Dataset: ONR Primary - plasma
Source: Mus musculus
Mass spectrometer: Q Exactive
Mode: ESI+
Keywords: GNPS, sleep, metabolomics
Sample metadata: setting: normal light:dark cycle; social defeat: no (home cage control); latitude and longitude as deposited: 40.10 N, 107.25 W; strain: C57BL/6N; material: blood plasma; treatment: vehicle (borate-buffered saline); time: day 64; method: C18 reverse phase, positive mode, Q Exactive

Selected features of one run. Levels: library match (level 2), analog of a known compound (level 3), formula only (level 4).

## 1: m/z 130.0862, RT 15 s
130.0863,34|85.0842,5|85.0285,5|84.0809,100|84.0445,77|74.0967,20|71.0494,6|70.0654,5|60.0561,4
Composition C6H12NO2+; not identified further. Class: Carboxylic acids and derivatives. Confidence 1.00.
Peak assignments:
m/z 70.0654 C4H8N+ (C2H4O2 lost)
m/z 71.0494 C4H7O+ (C2H5NO lost)
m/z 74.0967 C4H12N+ (C2O2 lost)
m/z 84.0445 C4H6NO+ (C2H6O lost)
m/z 84.0809 C5H10N+ (CH2O2 lost)
m/z 85.0285 C4H5O2+ (C2H7N lost)
m/z 130.0863 C6H12NO2+ precursor

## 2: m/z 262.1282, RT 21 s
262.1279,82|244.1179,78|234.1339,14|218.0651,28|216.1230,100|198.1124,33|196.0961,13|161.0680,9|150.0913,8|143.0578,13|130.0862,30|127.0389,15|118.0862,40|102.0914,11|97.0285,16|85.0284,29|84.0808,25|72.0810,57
Composition C11H20NO6+; not identified further. Class: Carboxylic acids and derivatives. Confidence 1.00.
Structure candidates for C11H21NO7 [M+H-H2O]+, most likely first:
N-(1-Deoxy-1-fructosyl)valine, CC(C)C(NCC1(O)OC(CO)C(O)C1O)C(=O)O (0.15)
CC(C)C(NCC(=O)C(O)C(O)C(O)CO)C(=O)O (0.10)
N-(1-deoxy-fructopyranos-1-yl)-valine betaine, CC(C)C(NCC1(O)OCC(O)C(O)C1O)C(=O)O (0.04)
none of these (0.71)
Peak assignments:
m/z 72.0810 C4H10N+
m/z 84.0808 C5H10N+
m/z 85.0284 C4H5O2+
m/z 97.0285 C5H5O2+
m/z 102.0914 C5H12NO+
m/z 118.0862 C5H12NO2+
m/z 127.0389 C6H7O3+
m/z 130.0862 C6H12NO2+
m/z 150.0913 C9H12NO+
m/z 196.0961 C10H14NO3+ (CH6O3 lost)
m/z 198.1124 C10H16NO3+ (CH2O2 + H2O lost)
m/z 216.1230 C10H18NO4+ (CH2O2 lost)
m/z 218.0651 C8H12NO6+ (C3H8 lost)
m/z 234.1339 C10H20NO5+ (CO lost)
m/z 244.1179 C11H18NO5+ (H2O lost)
m/z 262.1279 C11H20NO6+ precursor

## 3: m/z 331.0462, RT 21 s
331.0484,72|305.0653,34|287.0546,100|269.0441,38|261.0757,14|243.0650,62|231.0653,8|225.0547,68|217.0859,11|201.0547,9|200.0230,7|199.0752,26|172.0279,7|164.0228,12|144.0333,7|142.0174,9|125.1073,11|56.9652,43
Not annotated.

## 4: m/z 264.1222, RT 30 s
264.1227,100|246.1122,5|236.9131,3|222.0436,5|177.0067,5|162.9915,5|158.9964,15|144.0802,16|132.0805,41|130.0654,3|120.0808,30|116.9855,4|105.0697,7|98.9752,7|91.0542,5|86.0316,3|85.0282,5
Composition C14H18NO4+; not identified further. Confidence 0.99.
Peak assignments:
m/z 85.0282 C4H5O2+
m/z 91.0542 C7H7+
m/z 105.0697 C8H9+
m/z 120.0808 C8H10N+
m/z 130.0654 C9H8N+
m/z 132.0805 C9H10N+
m/z 144.0802 C10H10N+
m/z 246.1122 C14H16NO3+ (H2O lost)
m/z 264.1227 C14H18NO4+ precursor

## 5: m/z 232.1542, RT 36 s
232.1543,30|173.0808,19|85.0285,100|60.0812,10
CAR 4:0, C11H21NO4, [M+H]+ (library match).
Peak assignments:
m/z 60.0812 C3H10N+
m/z 85.0285 C4H5O2+
m/z 173.0808 C8H13O4+ (C3H9N lost)
m/z 232.1543 C11H22NO4+ precursor

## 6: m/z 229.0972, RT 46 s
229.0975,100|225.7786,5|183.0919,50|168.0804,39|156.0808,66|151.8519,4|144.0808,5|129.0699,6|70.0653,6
Composition C13H13N2O2+; not identified further. Confidence 1.00.
Peak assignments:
m/z 70.0653 C4H8N+
m/z 129.0699 C10H9+
m/z 144.0808 C10H10N+ (C3H3NO2 lost)
m/z 156.0808 C11H10N+ (C2H3NO2 lost)
m/z 168.0804 C12H10N+ (CH3NO2 lost)
m/z 183.0919 C12H11N2+ (CH2O2 lost)
m/z 229.0975 C13H13N2O2+ precursor

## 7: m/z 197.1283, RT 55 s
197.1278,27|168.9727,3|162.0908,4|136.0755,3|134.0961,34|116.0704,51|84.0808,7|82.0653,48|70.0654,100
Composition C10H17N2O2+; not identified further. Confidence 1.00.
Peak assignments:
m/z 70.0654 C4H8N+
m/z 82.0653 C5H8N+
m/z 84.0808 C5H10N+
m/z 116.0704 C5H10NO2+ (C5H7N lost)
m/z 134.0961 C9H12N+ (CH5NO2 lost)
m/z 197.1278 C10H17N2O2+ precursor

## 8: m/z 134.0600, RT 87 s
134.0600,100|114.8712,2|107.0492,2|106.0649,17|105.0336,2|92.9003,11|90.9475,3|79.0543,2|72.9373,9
Composition C8H8NO+; not identified further. Confidence 0.95.
Peak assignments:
m/z 79.0543 C6H7+ (C2HNO lost)
m/z 105.0336 C7H5O+ (CH3N lost)
m/z 106.0649 C7H8N+ (CO lost)
m/z 107.0492 C7H7O+ (HCN lost)
m/z 134.0600 C8H8NO+ precursor

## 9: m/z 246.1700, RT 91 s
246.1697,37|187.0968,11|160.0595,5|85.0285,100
Composition C12H24NO4+; not identified further. Confidence 0.96.
Peak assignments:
m/z 85.0285 C4H5O2+
m/z 160.0595 C6H10NO4+ (C6H14 lost)
m/z 187.0968 C9H15O4+ (C3H9N lost)
m/z 246.1697 C12H24NO4+ precursor

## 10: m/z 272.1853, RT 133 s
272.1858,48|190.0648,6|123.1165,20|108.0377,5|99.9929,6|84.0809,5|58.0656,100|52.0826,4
C14H26NO4+; most likely C14H25NO4 as [M+H]+. No structure assigned. Class: Fatty Acyls. Confidence 0.95.
Structure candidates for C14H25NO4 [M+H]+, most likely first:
COC(=O)CCC(=O)OC1CC(C)(C)NC(C)(C)C1 (0.25)
CC1(C)CC(OC(=O)CCCC(=O)O)CC(C)(C)N1 (0.23)
CC(CC(=O)OC1CC(C)(C)NC(C)(C)C1)C(=O)O (0.04)
none of these (0.48)
Peak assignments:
m/z 58.0656 C3H8N+
m/z 84.0809 C5H10N+
m/z 123.1165 C9H15+
m/z 272.1858 C14H26NO4+ precursor

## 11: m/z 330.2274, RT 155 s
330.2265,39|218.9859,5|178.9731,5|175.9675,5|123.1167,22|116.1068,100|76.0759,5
C17H32NO5+; most likely C17H31NO5 as [M+H]+. No structure assigned. Class: Fatty Acyls. Confidence 0.94.
Structure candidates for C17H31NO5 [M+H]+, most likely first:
COCCN1C(C)(C)CC(OC(=O)CCCC(=O)O)CC1(C)C (in silico) (0.09)
COCCN1C(C)(C)CC(OC(=O)CCC(=O)OC)CC1(C)C (in silico) (0.06)
none of these (0.85)
Peak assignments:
m/z 76.0759 C3H10NO+
m/z 116.1068 C6H14NO+
m/z 123.1167 C9H15+
m/z 330.2265 C17H32NO5+ precursor

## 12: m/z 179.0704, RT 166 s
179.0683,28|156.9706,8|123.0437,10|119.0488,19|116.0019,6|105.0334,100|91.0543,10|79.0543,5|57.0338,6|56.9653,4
Composition C10H11O3+; not identified further. Confidence 1.00.
Peak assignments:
m/z 57.0338 C3H5O+
m/z 79.0543 C6H7+
m/z 91.0543 C7H7+ (C3H4O3 lost)
m/z 105.0334 C7H5O+ (C3H6O2 lost)
m/z 119.0488 C8H7O+ (C2H4O2 lost)
m/z 123.0437 C7H7O2+ (C3H4O lost)
m/z 179.0683 C10H11O3+ precursor

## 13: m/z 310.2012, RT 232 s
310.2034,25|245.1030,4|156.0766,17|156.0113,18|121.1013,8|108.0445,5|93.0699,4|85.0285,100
Composition C17H28NO4+; not identified further. Class: Fatty Acyls. Confidence 0.94.
Peak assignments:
m/z 85.0285 C4H5O2+
m/z 93.0699 C7H9+
m/z 108.0445 C6H6NO+
m/z 121.1013 C9H13+
m/z 310.2034 C17H28NO4+ precursor

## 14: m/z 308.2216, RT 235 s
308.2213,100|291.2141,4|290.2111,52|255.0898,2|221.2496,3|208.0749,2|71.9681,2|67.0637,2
Composition C18H30NO3+; not identified further. Confidence 0.98.
Structure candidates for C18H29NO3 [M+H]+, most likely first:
O=C(O)CC1(CN2CC3(CCCCC3)CC2=O)CCCCC1 (0.16)
none of these (0.84)
Peak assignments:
m/z 290.2111 C18H28NO2+ (H2O lost)
m/z 308.2213 C18H30NO3+ precursor

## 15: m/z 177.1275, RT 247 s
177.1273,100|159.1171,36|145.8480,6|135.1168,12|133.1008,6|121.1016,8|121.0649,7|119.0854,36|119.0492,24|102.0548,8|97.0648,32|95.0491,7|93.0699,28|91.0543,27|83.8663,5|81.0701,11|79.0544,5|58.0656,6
Composition C12H17O+; not identified further. Confidence 1.00.
Peak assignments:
m/z 79.0544 C6H7+ (C6H10O lost)
m/z 81.0701 C6H9+ (C6H8O lost)
m/z 91.0543 C7H7+ (C5H10O lost)
m/z 93.0699 C7H9+ (C5H8O lost)
m/z 95.0491 C6H7O+ (C6H10 lost)
m/z 97.0648 C6H9O+ (C6H8 lost)
m/z 119.0492 C8H7O+ (C4H10 lost)
m/z 119.0854 C9H11+ (C3H6O lost)
m/z 121.0649 C8H9O+ (C4H8 lost)
m/z 121.1016 C9H13+ (C3H4O lost)
m/z 133.1008 C10H13+ (C2H4O lost)
m/z 135.1168 C10H15+ (C2H2O lost)
m/z 159.1171 C12H15+ (H2O lost)
m/z 177.1273 C12H17O+ precursor

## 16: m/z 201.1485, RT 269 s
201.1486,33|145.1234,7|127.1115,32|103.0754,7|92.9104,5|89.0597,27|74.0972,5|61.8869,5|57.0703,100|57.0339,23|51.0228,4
Composition C11H21O3+; not identified further. Confidence 1.00.
Peak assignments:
m/z 51.0228 C4H3+
m/z 57.0339 C3H5O+
m/z 57.0703 C4H9+
m/z 103.0754 C5H11O2+ (C6H10O lost)
m/z 127.1115 C8H15O+ (C3H6O2 lost)
m/z 201.1486 C11H21O3+ precursor

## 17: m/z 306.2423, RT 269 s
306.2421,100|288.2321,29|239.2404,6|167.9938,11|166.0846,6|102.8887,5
Composition C19H32NO2+; not identified further. Confidence 0.96.
Peak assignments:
m/z 288.2321 C19H30NO+ (H2O lost)
m/z 306.2421 C19H32NO2+ precursor

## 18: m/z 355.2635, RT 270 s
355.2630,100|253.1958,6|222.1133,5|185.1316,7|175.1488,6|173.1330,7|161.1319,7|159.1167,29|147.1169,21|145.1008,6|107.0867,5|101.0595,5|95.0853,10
Composition C24H35O2+; not identified further. Class: Steroids and steroid derivatives. Confidence 0.95.
Structure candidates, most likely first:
3beta,6beta-Dihydroxychol-4-en-24-oic Acid, CC(CCC(=O)O)C1CCC2C3CC(O)C4=CC(O)CCC4(C)C3CCC12C as [M+H-2H2O]+ (0.09)
3beta,7beta-Dihydroxychol-5-en-24-oic Acid, CC(CCC(=O)O)C1CCC2C3C(O)C=C4CC(O)CCC4(C)C3CCC12C as [M+H-2H2O]+ (0.05)
C=C(C)C1=CCC2C3CC=C4CC(OC(C)=O)CCC4(C)C3CCC12C as [M+H]+ (0.03)
none of these (0.83)
Peak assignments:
m/z 95.0853 C7H11+
m/z 101.0595 C5H9O2+
m/z 145.1008 C11H13+
m/z 147.1169 C11H15+
m/z 159.1167 C12H15+
m/z 161.1319 C12H17+
m/z 173.1330 C13H17+
m/z 175.1488 C13H19+
m/z 185.1316 C14H17+
m/z 253.1958 C19H25+
m/z 355.2630 C24H35O2+ precursor

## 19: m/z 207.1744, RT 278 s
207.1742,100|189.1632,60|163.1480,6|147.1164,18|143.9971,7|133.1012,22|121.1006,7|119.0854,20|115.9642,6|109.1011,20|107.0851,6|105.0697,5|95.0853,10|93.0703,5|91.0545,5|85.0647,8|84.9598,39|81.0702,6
Composition C14H23O+; not identified further. Confidence 0.92.
Peak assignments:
m/z 81.0702 C6H9+
m/z 85.0647 C5H9O+
m/z 91.0545 C7H7+
m/z 93.0703 C7H9+
m/z 95.0853 C7H11+
m/z 105.0697 C8H9+
m/z 107.0851 C8H11+
m/z 109.1011 C8H13+ (C6H10O lost)
m/z 119.0854 C9H11+ (C5H12O lost)
m/z 121.1006 C9H13+ (C5H10O lost)
m/z 133.1012 C10H13+ (C4H10O lost)
m/z 147.1164 C11H15+ (C3H8O lost)
m/z 163.1480 C12H19+ (C2H4O lost)
m/z 189.1632 C14H21+ (H2O lost)
m/z 207.1742 C14H23O+ precursor

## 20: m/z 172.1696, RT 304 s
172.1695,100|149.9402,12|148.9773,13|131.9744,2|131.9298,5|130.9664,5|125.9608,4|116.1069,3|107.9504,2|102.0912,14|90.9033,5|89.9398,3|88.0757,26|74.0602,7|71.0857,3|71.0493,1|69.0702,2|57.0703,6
C10H22NO+; most likely C10H21NO as [M+H]+. No structure assigned. Confidence 0.97.
Structure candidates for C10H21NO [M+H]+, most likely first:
Decanamide, CCCCCCCCCC(N)=O (0.49)
none of these (0.51)
Peak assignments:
m/z 57.0703 C4H9+
m/z 69.0702 C5H9+
m/z 71.0857 C5H11+
m/z 74.0602 C3H8NO+ (C7H14 lost)
m/z 88.0757 C4H10NO+ (C6H12 lost)
m/z 102.0912 C5H12NO+ (C5H10 lost)
m/z 116.1069 C6H14NO+ (C4H8 lost)
m/z 172.1695 C10H22NO+ precursor

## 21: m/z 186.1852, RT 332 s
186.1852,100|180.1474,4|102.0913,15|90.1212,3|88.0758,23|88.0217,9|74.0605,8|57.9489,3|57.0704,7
C11H24NO+; most likely C11H23NO as [M+H]+. No structure assigned. Confidence 0.98.
Structure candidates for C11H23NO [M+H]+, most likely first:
undecanamide, CCCCCCCCCCC(N)=O (0.47)
none of these (0.53)
Peak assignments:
m/z 57.0704 C4H9+
m/z 74.0605 C3H8NO+
m/z 88.0758 C4H10NO+ (C7H14 lost)
m/z 102.0913 C5H12NO+ (C6H12 lost)
m/z 186.1852 C11H24NO+ precursor

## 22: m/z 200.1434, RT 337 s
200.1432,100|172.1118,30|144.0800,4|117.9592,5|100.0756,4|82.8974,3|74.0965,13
Composition C14H18N+; not identified further. Confidence 0.93.
Peak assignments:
m/z 74.0965 C4H12N+
m/z 144.0800 C10H10N+ (C4H8 lost)
m/z 172.1118 C12H14N+ (C2H4 lost)
m/z 200.1432 C14H18N+ precursor

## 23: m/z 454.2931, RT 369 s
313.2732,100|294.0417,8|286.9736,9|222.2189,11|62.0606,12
Lipid: LPE 16:0 (C21H44NO7P, [M+H]+). Branching and the place of the chain on the backbone are not determined.
Peak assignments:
m/z 62.0606 C2H8NO+
m/z 313.2732 C19H37O3+

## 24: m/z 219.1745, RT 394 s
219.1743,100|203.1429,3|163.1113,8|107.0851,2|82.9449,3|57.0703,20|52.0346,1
C15H23O+; most likely C15H22O as [M+H]+. No structure assigned. Confidence 0.98.
Structure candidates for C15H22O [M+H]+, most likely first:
3,5-Di-tert-butylbenzaldehyde, CC(C)(C)c1cc(C=O)cc(C(C)(C)C)c1 (0.13)
none of these (0.87)
Peak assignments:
m/z 57.0703 C4H9+
m/z 107.0851 C8H11+
m/z 163.1113 C11H15O+ (C4H8 lost)
m/z 203.1429 C14H19O+ (CH4 lost)
m/z 219.1743 C15H23O+ precursor

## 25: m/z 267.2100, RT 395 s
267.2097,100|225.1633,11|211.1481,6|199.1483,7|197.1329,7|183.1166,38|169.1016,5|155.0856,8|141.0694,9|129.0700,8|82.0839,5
Composition C20H27+; not identified further. Confidence 0.97.
Structure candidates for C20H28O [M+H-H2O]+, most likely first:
Dehydroabietal, CC(C)c1ccc2c(c1)CCC1C(C)(C=O)CCCC21C (0.22)
none of these (0.78)
Peak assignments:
m/z 129.0700 C10H9+
m/z 141.0694 C11H9+
m/z 155.0856 C12H11+
m/z 169.1016 C13H13+ (C7H14 lost)
m/z 183.1166 C14H15+ (C6H12 lost)
m/z 197.1329 C15H17+ (C5H10 lost)
m/z 199.1483 C15H19+ (C5H8 lost)
m/z 211.1481 C16H19+ (C4H8 lost)
m/z 225.1633 C17H21+ (C3H6 lost)
m/z 267.2097 C20H27+ precursor

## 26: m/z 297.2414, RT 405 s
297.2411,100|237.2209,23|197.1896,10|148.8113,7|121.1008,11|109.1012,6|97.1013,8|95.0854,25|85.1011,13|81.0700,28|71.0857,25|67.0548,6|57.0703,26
Composition C18H33O3+; not identified further. Confidence 1.00.
Peak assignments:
m/z 57.0703 C4H9+
m/z 67.0548 C5H7+
m/z 71.0857 C5H11+
m/z 81.0700 C6H9+
m/z 85.1011 C6H13+
m/z 95.0854 C7H11+
m/z 97.1013 C7H13+
m/z 109.1012 C8H13+
m/z 121.1008 C9H13+
m/z 197.1896 C13H25O+
m/z 237.2209 C16H29O+ (C2H4O2 lost)
m/z 297.2411 C18H33O3+ precursor

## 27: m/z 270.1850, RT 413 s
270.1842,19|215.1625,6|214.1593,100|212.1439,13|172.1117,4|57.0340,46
C18H24NO+; most likely C18H23NO as [M+H]+. No structure assigned. Confidence 0.96.
Peak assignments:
m/z 57.0340 C3H5O+
m/z 172.1117 C12H14N+ (C6H10O lost)
m/z 212.1439 C15H18N+ (C3H6O lost)
m/z 214.1593 C15H20N+ (C3H4O lost)
m/z 270.1842 C18H24NO+ precursor

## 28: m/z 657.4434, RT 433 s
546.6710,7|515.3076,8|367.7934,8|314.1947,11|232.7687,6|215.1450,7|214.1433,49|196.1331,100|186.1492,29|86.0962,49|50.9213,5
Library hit: Enniatin B; C33H57N3O9; [M+NH4]+; CC(C)C1C(=O)OC(C(C)C)C(=O)N(C)C(C(C)C)C(=O)OC(C(C)C)C(=O)N(C)C(C(C)C)C(=O)OC(C(C)C)C(=O)N1C.
Peak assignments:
m/z 86.0962 C5H12N+
m/z 186.1492 C10H20NO2+
m/z 196.1331 C11H18NO2+
m/z 214.1433 C11H20NO3+
m/z 314.1947 C14H26N4O4+•

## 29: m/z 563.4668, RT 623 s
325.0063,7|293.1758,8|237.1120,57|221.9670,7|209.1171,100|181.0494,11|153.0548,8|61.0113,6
C35H63O5+; most likely C35H62O5 as [M+H]+. No structure assigned. Confidence 0.95.
Peak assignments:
m/z 153.0548 C8H9O3+
m/z 181.0494 C9H9O4+
m/z 209.1171 C12H17O3+
m/z 237.1120 C13H17O4+

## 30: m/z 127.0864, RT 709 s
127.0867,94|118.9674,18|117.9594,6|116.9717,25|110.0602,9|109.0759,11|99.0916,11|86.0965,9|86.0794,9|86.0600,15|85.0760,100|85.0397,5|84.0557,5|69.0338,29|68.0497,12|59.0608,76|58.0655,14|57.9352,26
C6H11N2O+; most likely C6H10N2O as [M+H]+. No structure assigned. Confidence 0.90.
Structure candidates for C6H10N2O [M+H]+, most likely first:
2,4-dimethyl-4,5-dihydro-1H-pyrimidin-6-one, CC1=NC(C)CC(=O)N1 (0.45)
2-methyl-1,4,5,6-tetrahydro-1,3-diazepin-7-one, CC1=NCCCC(=O)N1 (0.06)
none of these (0.49)
Peak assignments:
m/z 58.0655 C3H8N+ (C3H3NO lost)
m/z 59.0608 C2H7N2+ (C4H4O lost)
m/z 68.0497 C4H6N+ (C2H5NO lost)
m/z 69.0338 C4H5O+ (C2H6N2 lost)
m/z 85.0397 C3H5N2O+ (C3H6 lost)
m/z 85.0760 C4H9N2+ (C2H2O lost)
m/z 86.0600 C4H8NO+ (C2H3N lost)
m/z 99.0916 C5H11N2+ (CO lost)
m/z 109.0759 C6H9N2+ (H2O lost)
m/z 110.0602 C6H8NO+ (NH3 lost)
m/z 127.0867 C6H11N2O+ precursor
